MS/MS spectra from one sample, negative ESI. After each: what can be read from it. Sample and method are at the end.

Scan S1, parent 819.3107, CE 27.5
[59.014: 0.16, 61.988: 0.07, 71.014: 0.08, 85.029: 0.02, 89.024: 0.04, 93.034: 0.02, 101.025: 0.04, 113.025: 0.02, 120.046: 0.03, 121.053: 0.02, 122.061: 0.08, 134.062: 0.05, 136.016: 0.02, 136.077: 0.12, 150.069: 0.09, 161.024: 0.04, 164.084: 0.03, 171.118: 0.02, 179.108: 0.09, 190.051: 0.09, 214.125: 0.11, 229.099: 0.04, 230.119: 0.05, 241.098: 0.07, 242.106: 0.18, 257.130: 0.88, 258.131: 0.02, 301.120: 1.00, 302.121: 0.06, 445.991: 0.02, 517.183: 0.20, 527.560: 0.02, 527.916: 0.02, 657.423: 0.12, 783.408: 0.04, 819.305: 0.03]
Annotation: Ion formula C41H47N4O14-; adduct and structure open. Class: Tetrapyrroles and derivatives.
Fragment ions: 59.014 C2H3O2-; 71.014 C3H3O2-; 122.061 C7H8NO-; 134.062 C8H8NO-; 136.077 C8H10NO-; 179.108 C11H15O2-; 190.051 C10H8NO3-; 214.125 C14H16NO-; 230.119 C14H16NO2-; 241.098 C14H13N2O2-; 242.106 C14H14N2O2-•; 257.130 C15H17N2O2-; 301.120 C16H17N2O4-; 517.183 C25H29N2O10-; 819.305 C41H47N4O14- precursor

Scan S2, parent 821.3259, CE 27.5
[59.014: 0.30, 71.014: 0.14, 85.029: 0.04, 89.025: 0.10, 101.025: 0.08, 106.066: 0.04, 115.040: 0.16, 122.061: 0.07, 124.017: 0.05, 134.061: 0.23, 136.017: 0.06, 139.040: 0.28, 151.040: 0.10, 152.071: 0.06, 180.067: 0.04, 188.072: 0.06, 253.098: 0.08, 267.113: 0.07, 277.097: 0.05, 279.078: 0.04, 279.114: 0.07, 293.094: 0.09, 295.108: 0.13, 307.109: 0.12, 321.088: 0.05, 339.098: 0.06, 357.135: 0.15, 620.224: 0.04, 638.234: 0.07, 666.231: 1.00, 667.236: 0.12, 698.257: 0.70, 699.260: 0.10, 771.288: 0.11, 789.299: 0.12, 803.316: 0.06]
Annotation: C41H49N4O14-; most likely C41H50N4O14 as [M-H]-. No structure assigned. Class: Tetrapyrroles and derivatives.
Chance of each structure for C41H50N4O14 [M-H]-: C=CC1=C(C)C(C(O)c2[nH]c(C3c4[nH]c(Cc5[nH]c(C=O)c(C)c5CCOC5OC(CO)C(O)C(O)C5O)c(C)c4C(=O)C3C(=O)OC)c(CCC(=O)O)c2C)NC1=O (in silico): 11%; other: 89%
Fragment ions: 59.014 C2H3O2-; 71.014 C3H3O2-; 85.029 C4H5O2-; 89.025 C3H5O3-; 101.025 C4H5O3-; 106.066 C7H8N-; 115.040 C5H7O3-; 122.061 C7H8NO-; 134.061 C8H8NO-; 139.040 C7H7O3-; 151.040 C8H7O3-; 152.071 C8H10NO2-; 180.067 C9H10NO3-; 188.072 C11H10NO2-; 253.098 C15H13N2O2-; 267.113 C16H15N2O2-; 279.078 C16H11N2O3-; 279.114 C17H15N2O2-; 293.094 C17H13N2O3-; 295.108 C17H15N2O3-; 307.109 C18H15N2O3-; 321.088 C18H13N2O4-; 339.098 C18H15N2O5-; 620.224 C32H34N3O10-; 666.231 C33H36N3O12- (C8H13NO2 lost); 698.257 C34H40N3O13- (C7H9NO lost); 771.288 C40H43N4O12- (CH6O2 lost); 789.299 C40H45N4O13- (CH4O lost); 803.316 C41H47N4O13- (H2O lost)

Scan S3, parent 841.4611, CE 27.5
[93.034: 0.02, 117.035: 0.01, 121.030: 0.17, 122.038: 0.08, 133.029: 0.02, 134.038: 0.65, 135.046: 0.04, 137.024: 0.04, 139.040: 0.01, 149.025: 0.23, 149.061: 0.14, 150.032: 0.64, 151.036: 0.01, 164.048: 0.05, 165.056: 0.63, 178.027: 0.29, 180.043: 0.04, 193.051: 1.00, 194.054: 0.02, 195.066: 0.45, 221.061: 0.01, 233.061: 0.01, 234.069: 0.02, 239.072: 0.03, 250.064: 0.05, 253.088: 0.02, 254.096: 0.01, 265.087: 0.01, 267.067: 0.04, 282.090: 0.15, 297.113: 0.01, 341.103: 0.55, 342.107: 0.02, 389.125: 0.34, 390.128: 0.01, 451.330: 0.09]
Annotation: Unknown.

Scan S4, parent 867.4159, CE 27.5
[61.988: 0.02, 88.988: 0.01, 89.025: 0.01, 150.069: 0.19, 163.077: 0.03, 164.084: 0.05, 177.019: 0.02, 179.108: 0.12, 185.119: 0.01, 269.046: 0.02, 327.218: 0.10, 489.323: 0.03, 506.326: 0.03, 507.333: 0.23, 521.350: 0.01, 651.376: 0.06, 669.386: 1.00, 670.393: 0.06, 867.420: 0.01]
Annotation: Not annotated.

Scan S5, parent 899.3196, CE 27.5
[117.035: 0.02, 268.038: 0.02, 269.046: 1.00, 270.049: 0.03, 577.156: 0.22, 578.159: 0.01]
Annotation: No confident match or formula.

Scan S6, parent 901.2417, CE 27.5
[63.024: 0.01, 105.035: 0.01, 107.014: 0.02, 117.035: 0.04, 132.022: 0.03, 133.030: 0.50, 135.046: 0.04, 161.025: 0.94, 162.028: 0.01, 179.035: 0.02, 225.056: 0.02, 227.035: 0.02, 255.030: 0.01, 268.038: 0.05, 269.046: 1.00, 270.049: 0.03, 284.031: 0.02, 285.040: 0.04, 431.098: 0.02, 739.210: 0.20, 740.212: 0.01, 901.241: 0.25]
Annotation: C42H45O22-; most likely C42H46O22 as [M-H]-. No structure assigned.
Chance of each structure for C42H46O22 [M-H]-: CC1OC(OCC2OC(Oc3cc4c(OC5OC(CO)C(O)C(O)C5O)cc(=O)cc-4oc3-c3ccc(O)cc3)C(O)C(O)C2O)C(O)C(O)C1OC(=O)C=Cc1ccc(O)c(O)c1 (in silico): 6%; CC1OC(OC2=Cc3c(cc(O)cc3OC3OC(CO)C(O)C(O)C3O)OC2=C2C=CC(=O)C=C2)C(OC2OC(COC(=O)C=Cc3ccc(O)c(O)c3)C(O)C(O)C2O)C(O)C1O (in silico): 4%; other: 90%
Fragment ions: 133.030 C8H5O2-; 135.046 C8H7O2-; 161.025 C9H5O3-; 269.046 C15H9O5-; 739.210 C33H39O19- (C9H6O3 lost); 901.241 C42H45O22- precursor

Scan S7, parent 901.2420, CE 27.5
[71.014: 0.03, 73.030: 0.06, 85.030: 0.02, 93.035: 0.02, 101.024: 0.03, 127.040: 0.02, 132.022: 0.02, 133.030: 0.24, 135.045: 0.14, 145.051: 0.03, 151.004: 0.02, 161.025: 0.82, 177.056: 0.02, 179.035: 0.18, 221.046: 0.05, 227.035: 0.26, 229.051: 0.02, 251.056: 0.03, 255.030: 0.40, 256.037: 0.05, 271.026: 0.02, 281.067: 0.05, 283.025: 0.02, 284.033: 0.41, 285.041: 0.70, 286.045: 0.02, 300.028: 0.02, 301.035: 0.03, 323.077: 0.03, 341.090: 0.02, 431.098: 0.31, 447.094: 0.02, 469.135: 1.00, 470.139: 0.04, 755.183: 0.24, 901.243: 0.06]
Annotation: Ion formula C42H45O22-; adduct and structure open. Class: Flavonoids.
Fragment ions: 73.030 C3H5O2-; 133.030 C8H5O2-; 135.045 C8H7O2-; 161.025 C9H5O3-; 179.035 C9H7O4-; 221.046 C11H9O5-; 227.035 C13H7O4-; 281.067 C13H13O7-; 284.033 C15H8O6-•; 285.041 C15H9O6-; 431.098 C21H19O10-; 469.135 C21H25O12-; 755.183 C36H35O18- (C6H10O4 lost); 901.243 C42H45O22- precursor

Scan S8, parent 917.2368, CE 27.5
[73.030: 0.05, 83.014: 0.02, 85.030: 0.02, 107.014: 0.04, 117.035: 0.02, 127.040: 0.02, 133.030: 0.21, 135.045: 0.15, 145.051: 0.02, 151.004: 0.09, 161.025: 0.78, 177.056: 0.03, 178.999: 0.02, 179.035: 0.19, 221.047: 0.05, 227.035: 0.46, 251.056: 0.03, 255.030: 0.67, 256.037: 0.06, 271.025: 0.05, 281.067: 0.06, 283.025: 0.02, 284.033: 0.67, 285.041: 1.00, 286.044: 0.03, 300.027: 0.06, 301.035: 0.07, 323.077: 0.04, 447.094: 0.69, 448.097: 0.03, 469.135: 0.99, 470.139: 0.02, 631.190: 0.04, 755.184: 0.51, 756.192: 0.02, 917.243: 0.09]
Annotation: Ion formula C42H45O23-; adduct and structure open.
Fragment ions: 73.030 C3H5O2-; 133.030 C8H5O2-; 135.045 C8H7O2-; 161.025 C9H5O3-; 179.035 C9H7O4-; 221.047 C11H9O5-; 227.035 C13H7O4-; 281.067 C13H13O7-; 284.033 C15H8O6-•; 285.041 C15H9O6-; 301.035 C15H9O7-; 323.077 C15H15O8-; 447.094 C21H19O11-; 469.135 C21H25O12-; 755.184 C36H35O18- (C6H10O5 lost); 917.243 C42H45O23- precursor

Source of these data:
Source given for the study: Clematis chinensis
Instrument: Q Exactive
Study: Reference metabolome of Clematis chinensis, several tissues, redundant spectra removed
